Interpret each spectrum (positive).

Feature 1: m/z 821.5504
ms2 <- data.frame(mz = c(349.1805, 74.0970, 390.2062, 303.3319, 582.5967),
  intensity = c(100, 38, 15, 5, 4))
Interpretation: Unassigned. Observed at 12.8 min.

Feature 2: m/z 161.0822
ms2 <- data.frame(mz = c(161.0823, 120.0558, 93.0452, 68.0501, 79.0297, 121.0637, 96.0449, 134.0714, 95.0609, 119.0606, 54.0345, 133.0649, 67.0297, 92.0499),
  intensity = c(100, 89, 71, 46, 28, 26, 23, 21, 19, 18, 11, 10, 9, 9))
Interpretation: Ion formula C8H9N4+; adduct and structure open. Observed at 14.2 min.
Fragment ions: 54.0345 C3H4N+; 67.0297 C3H3N2+ (loss of C5H6N2); 68.0501 C4H6N+ (loss of C4H3N3); 79.0297 C4H3N2+ (loss of C4H6N2); 92.0499 C6H6N+ (loss of C2H3N3); 93.0452 C5H5N2+ (loss of C3H4N2); 95.0609 C5H7N2+ (loss of C3H2N2); 119.0606 C7H7N2+ (loss of CH2N2); 120.0558 C6H6N3+ (loss of C2H3N); 121.0637 C6H7N3+•; 134.0714 C7H8N3+ (loss of HCN); 161.0823 C8H9N4+ precursor

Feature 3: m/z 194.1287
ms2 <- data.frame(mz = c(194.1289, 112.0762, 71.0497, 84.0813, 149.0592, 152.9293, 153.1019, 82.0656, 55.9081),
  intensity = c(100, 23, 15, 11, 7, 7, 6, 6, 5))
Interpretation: Ion formula C10H16N3O+; adduct and structure open. Observed at 15.3 min.
Fragment ions: 71.0497 C4H7O+; 82.0656 C5H8N+; 84.0813 C5H10N+; 112.0762 C6H10NO+ (loss of C4H6N2); 153.1019 C8H13N2O+ (loss of C2H3N); 194.1289 C10H16N3O+ precursor

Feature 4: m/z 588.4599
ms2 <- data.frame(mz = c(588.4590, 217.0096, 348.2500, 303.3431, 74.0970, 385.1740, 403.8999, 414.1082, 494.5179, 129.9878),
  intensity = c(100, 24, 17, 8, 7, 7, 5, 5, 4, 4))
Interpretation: No annotation. Observed at 13.6 min.

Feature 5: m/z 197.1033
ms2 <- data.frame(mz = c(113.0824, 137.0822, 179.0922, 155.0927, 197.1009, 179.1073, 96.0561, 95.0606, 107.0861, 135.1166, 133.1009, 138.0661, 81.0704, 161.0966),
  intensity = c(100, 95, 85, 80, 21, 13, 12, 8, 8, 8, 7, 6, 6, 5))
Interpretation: C8H13N4O2+; most likely C8H12N4O2 as [M+H]+. No structure assigned. Observed at 14.1 min.
Fragment ions: 81.0704 C6H9+; 95.0606 C5H7N2+; 96.0561 C4H6N3+; 113.0824 C4H9N4+ (loss of C4H4O2); 137.0822 C6H9N4+ (loss of C2H4O2); 138.0661 C6H8N3O+ (loss of C2H5NO); 155.0927 C6H11N4O+ (loss of C2H2O); 179.0922 C8H11N4O+ (loss of H2O)

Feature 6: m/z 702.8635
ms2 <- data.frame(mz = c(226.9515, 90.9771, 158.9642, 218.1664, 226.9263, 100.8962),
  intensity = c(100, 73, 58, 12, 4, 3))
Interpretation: Unassigned. Observed at 13.6 min.

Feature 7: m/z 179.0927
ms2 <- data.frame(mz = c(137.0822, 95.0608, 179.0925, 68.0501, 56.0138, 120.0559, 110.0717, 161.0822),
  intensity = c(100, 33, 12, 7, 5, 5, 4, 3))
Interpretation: Ion formula C8H11N4O+; adduct and structure open. Observed at 14.2 min.
Fragment ions: 56.0138 C2H2NO+; 68.0501 C4H6N+; 95.0608 C5H7N2+ (loss of C3H4N2O); 120.0559 C6H6N3+ (loss of C2H5NO); 137.0822 C6H9N4+ (loss of C2H2O); 179.0925 C8H11N4O+ precursor

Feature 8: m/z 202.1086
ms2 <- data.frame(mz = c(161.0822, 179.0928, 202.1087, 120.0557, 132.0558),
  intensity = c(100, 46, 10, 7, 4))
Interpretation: Ion formula C10H12N5+; adduct and structure open. Observed at 14.8 min.
Fragment ions: 120.0557 C6H6N3+ (loss of C4H6N2); 161.0822 C8H9N4+ (loss of C2H3N); 202.1087 C10H12N5+ precursor

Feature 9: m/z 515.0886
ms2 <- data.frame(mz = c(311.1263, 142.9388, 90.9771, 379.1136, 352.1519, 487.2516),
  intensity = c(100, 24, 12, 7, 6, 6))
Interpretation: Unknown. Observed at 13.5 min.

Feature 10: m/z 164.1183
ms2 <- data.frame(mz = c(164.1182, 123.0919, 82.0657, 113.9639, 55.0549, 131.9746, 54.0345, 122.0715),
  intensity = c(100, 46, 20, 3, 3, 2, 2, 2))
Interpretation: Ion formula C9H14N3+; adduct and structure open. Observed at 14.3 min.
Fragment ions: 54.0345 C3H4N+; 55.0549 C4H7+; 82.0657 C5H8N+ (loss of C4H6N2); 122.0715 C6H8N3+ (loss of C3H6); 123.0919 C7H11N2+ (loss of C2H3N); 164.1182 C9H14N3+ precursor

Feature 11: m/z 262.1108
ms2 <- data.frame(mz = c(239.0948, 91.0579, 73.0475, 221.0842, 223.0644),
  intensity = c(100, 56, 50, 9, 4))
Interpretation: No annotation. Observed at 15.3 min.

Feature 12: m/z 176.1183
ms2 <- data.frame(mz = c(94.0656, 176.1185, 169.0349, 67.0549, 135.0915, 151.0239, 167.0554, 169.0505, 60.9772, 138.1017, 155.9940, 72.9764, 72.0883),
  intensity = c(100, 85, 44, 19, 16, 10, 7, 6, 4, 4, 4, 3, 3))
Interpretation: Ion formula C10H14N3+; adduct and structure open. Observed at 15.4 min.
Fragment ions: 67.0549 C5H7+; 94.0656 C6H8N+ (loss of C4H6N2); 135.0915 C8H11N2+ (loss of C2H3N); 176.1185 C10H14N3+ precursor

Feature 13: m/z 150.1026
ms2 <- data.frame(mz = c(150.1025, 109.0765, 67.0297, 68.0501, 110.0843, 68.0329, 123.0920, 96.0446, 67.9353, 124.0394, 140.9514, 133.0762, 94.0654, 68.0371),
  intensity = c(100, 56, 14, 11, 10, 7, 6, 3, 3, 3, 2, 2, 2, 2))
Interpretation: Ion formula C8H12N3+; adduct and structure open. Observed at 14.2 min.
Fragment ions: 67.0297 C3H3N2+ (loss of C5H9N); 68.0501 C4H6N+ (loss of C4H6N2); 109.0765 C6H9N2+ (loss of C2H3N); 123.0920 C7H11N2+ (loss of HCN); 150.1025 C8H12N3+ precursor

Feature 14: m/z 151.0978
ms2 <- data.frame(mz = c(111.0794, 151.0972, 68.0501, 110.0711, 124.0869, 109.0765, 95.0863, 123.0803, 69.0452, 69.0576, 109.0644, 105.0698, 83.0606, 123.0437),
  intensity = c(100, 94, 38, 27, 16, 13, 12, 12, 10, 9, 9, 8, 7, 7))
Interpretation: Ion formula C7H11N4+; adduct and structure open. Observed at 14.3 min.
Fragment ions: 68.0501 C4H6N+ (loss of C3H5N3); 69.0452 C3H5N2+ (loss of C4H6N2); 83.0606 C4H7N2+ (loss of C3H4N2); 109.0765 C6H9N2+ (loss of CH2N2); 110.0711 C5H8N3+ (loss of C2H3N); 123.0803 C6H9N3+•; 124.0869 C6H10N3+ (loss of HCN); 151.0972 C7H11N4+ precursor

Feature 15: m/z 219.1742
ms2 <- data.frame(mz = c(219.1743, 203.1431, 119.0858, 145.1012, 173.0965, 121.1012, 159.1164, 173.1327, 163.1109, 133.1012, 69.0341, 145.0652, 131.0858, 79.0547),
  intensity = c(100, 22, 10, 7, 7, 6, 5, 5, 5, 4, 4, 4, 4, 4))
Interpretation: Ion formula C15H23O+; adduct and structure open. Observed at 14.0 min.
Fragment ions: 69.0341 C4H5O+; 79.0547 C6H7+; 119.0858 C9H11+; 121.1012 C9H13+ (loss of C6H10O); 131.0858 C10H11+ (loss of C5H12O); 133.1012 C10H13+ (loss of C5H10O); 145.1012 C11H13+ (loss of C4H10O); 159.1164 C12H15+ (loss of C3H8O); 173.1327 C13H17+ (loss of C2H6O); 203.1431 C14H19O+ (loss of CH4); 219.1743 C15H23O+ precursor

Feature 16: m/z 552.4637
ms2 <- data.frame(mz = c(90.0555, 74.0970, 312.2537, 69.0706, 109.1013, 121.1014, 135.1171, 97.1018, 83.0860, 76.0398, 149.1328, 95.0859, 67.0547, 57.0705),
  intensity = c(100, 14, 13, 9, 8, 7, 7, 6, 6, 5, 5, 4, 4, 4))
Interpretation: C33H62NO5+; most likely C33H61NO5 as [M+H]+. No structure assigned. Class: Carboxylic acids and derivatives. Observed at 12.7 min.
Structure candidates for C33H61NO5 [M+H]+, most likely first: COC(=O)CNC(=O)CC(CCCCCCCCCC(C)C)OC(=O)CCC=CCCCCCCCC(C)C (in silico) (15%); other (85%)
Fragment ions: 67.0547 C5H7+; 69.0706 C5H9+; 74.0970 C4H12N+; 76.0398 C2H6NO2+; 83.0860 C6H11+; 90.0555 C3H8NO2+; 95.0859 C7H11+; 97.1018 C7H13+; 109.1013 C8H13+; 121.1014 C9H13+; 135.1171 C10H15+; 149.1328 C11H17+; 312.2537 C18H34NO3+

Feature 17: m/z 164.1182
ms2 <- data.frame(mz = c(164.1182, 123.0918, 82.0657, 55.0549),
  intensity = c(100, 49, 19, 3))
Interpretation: Ion formula C9H14N3+; adduct and structure open. Observed at 15.1 min.
Fragment ions: 55.0549 C4H7+; 82.0657 C5H8N+ (loss of C4H6N2); 123.0918 C7H11N2+ (loss of C2H3N); 164.1182 C9H14N3+ precursor

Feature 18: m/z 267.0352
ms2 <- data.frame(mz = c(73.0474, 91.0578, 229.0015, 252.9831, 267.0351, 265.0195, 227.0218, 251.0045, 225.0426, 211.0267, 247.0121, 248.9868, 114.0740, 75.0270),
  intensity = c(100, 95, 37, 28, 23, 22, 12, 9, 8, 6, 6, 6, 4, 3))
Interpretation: Not annotated. Observed at 15.3 min.

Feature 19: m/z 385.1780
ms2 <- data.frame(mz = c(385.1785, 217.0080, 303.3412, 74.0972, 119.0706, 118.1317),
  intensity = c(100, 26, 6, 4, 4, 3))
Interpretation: Unassigned. Observed at 13.4 min.

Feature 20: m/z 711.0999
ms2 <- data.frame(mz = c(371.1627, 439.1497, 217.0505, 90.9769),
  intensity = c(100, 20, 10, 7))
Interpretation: No annotation. Observed at 12.9 min.

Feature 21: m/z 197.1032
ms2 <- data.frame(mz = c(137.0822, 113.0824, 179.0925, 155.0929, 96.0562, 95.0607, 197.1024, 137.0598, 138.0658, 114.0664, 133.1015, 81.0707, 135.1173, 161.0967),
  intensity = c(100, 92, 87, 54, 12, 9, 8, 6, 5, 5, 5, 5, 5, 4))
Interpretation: C8H13N4O2+; most likely C8H12N4O2 as [M+H]+. No structure assigned. Observed at 14.6 min.
Fragment ions: 81.0707 C6H9+; 95.0607 C5H7N2+; 96.0562 C4H6N3+; 113.0824 C4H9N4+ (loss of C4H4O2); 114.0664 C4H8N3O+ (loss of C4H5NO); 137.0822 C6H9N4+ (loss of C2H4O2); 138.0658 C6H8N3O+ (loss of C2H5NO); 155.0929 C6H11N4O+ (loss of C2H2O); 179.0925 C8H11N4O+ (loss of H2O); 197.1024 C8H13N4O2+ precursor

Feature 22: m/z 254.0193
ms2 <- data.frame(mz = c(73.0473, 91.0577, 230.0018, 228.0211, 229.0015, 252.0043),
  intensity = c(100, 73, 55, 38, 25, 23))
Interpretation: No confident match or formula. Observed at 15.3 min.

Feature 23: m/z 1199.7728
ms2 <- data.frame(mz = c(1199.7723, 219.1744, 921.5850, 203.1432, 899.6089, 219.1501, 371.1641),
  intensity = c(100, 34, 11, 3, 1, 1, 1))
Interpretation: C73H108O12, seen as [M+Na]+; assigned to Antioxidant 1010, CC(C)(C)c1cc(CCC(=O)OCC(COC(=O)CCc2cc(C(C)(C)C)c(O)c(C(C)(C)C)c2)(COC(=O)CCc2cc(C(C)(C)C)c(O)c(C(C)(C)C)c2)COC(=O)CCc2cc(C(C)(C)C)c(O)c(C(C)(C)C)c2)cc(C(C)(C)C)c1O. Observed at 12.8 min.
Structure candidates for C73H108O12 [M+Na]+, most likely first: Antioxidant 1010, CC(C)(C)c1cc(CCC(=O)OCC(COC(=O)CCc2cc(C(C)(C)C)c(O)c(C(C)(C)C)c2)(COC(=O)CCc2cc(C(C)(C)C)c(O)c(C(C)(C)C)c2)COC(=O)CCc2cc(C(C)(C)C)c(O)c(C(C)(C)C)c2)cc(C(C)(C)C)c1O (92%); other (8%)
Fragment ions: 203.1432 C14H19O+; 219.1744 C15H23O+ (*Cc1cc(C(C)(C)C)c(O)c(C(C)(C)C)c1); 921.5850 C56H82NaO9+; 1199.7723 C73H108NaO12+ precursor

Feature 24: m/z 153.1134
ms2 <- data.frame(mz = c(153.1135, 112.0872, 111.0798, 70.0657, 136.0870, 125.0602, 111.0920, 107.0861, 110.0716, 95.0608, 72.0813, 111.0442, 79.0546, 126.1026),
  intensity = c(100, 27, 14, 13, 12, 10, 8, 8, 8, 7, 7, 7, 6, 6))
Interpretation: Ion formula C7H13N4+; adduct and structure open. Observed at 14.2 min.
Fragment ions: 70.0657 C4H8N+ (loss of C3H5N3); 72.0813 C4H10N+ (loss of C3H3N3); 95.0608 C5H7N2+ (loss of C2H6N2); 110.0716 C5H8N3+ (loss of C2H5N); 111.0920 C6H11N2+ (loss of CH2N2); 112.0872 C5H10N3+ (loss of C2H3N); 126.1026 C6H12N3+ (loss of HCN); 136.0870 C7H10N3+ (loss of NH3); 153.1135 C7H13N4+ precursor

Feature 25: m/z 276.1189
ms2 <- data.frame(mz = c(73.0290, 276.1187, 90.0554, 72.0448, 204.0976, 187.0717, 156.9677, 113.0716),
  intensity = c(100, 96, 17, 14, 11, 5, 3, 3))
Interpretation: Ion formula C10H18N3O6+; adduct and structure open. Observed at 13.9 min.
Fragment ions: 72.0448 C3H6NO+; 73.0290 C3H5O2+; 90.0554 C3H8NO2+; 187.0717 C7H11N2O4+ (loss of C3H7NO2); 204.0976 C7H14N3O4+ (loss of C3H4O2); 276.1187 C10H18N3O6+ precursor

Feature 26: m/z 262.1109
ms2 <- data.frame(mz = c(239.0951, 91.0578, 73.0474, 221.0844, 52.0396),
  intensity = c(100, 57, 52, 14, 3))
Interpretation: No annotation. Observed at 15.0 min.

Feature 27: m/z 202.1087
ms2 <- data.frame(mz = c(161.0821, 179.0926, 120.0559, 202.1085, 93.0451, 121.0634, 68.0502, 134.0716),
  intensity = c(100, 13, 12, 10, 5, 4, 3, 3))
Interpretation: Ion formula C10H12N5+; adduct and structure open. Observed at 14.1 min.
Fragment ions: 93.0451 C5H5N2+; 120.0559 C6H6N3+ (loss of C4H6N2); 161.0821 C8H9N4+ (loss of C2H3N); 202.1085 C10H12N5+ precursor

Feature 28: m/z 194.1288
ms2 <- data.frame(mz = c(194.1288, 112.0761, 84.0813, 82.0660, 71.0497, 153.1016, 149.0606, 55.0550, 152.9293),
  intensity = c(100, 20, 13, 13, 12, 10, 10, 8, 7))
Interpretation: Ion formula C10H16N3O+; adduct and structure open. Observed at 14.9 min.
Fragment ions: 55.0550 C4H7+; 71.0497 C4H7O+; 82.0660 C5H8N+; 84.0813 C5H10N+; 112.0761 C6H10NO+ (loss of C4H6N2); 194.1288 C10H16N3O+ precursor

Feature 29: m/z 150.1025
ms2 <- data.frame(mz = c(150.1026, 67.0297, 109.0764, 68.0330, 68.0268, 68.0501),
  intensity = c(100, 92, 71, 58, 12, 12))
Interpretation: Ion formula C8H12N3+; adduct and structure open. Observed at 14.8 min.
Fragment ions: 67.0297 C3H3N2+ (loss of C5H9N); 68.0501 C4H6N+ (loss of C4H6N2); 109.0764 C6H9N2+ (loss of C2H3N); 150.1026 C8H12N3+ precursor

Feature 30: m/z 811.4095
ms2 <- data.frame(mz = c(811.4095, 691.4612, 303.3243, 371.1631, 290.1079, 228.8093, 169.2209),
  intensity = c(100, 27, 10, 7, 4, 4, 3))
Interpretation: No annotation. Observed at 13.0 min.

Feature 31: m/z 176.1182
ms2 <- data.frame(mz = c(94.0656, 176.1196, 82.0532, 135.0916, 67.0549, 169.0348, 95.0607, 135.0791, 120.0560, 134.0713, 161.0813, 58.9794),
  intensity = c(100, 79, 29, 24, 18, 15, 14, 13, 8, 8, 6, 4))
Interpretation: C10H14N3+; most likely C10H13N3 as [M+H]+. No structure assigned. Observed at 14.7 min.
Structure candidates for C10H13N3 [M+H]+, most likely first: Cc1nccn1CC1(CC#N)CC1 (16%); other (84%)
Fragment ions: 67.0549 C5H7+; 94.0656 C6H8N+ (loss of C4H6N2); 95.0607 C5H7N2+ (loss of C5H7N); 120.0560 C6H6N3+ (loss of C4H8); 134.0713 C7H8N3+ (loss of C3H6); 135.0791 C7H9N3+•; 135.0916 C8H11N2+ (loss of C2H3N); 176.1196 C10H14N3+ precursor

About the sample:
Source given for the study: environmental samples
Instrument: Q Exactive HF
Preparation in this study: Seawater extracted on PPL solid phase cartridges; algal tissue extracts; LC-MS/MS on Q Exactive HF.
Water position: Benthos
Material: seawater dissolved organic matter
Setting: kelp forest site 2
Extract: PPL solid phase extraction
Title: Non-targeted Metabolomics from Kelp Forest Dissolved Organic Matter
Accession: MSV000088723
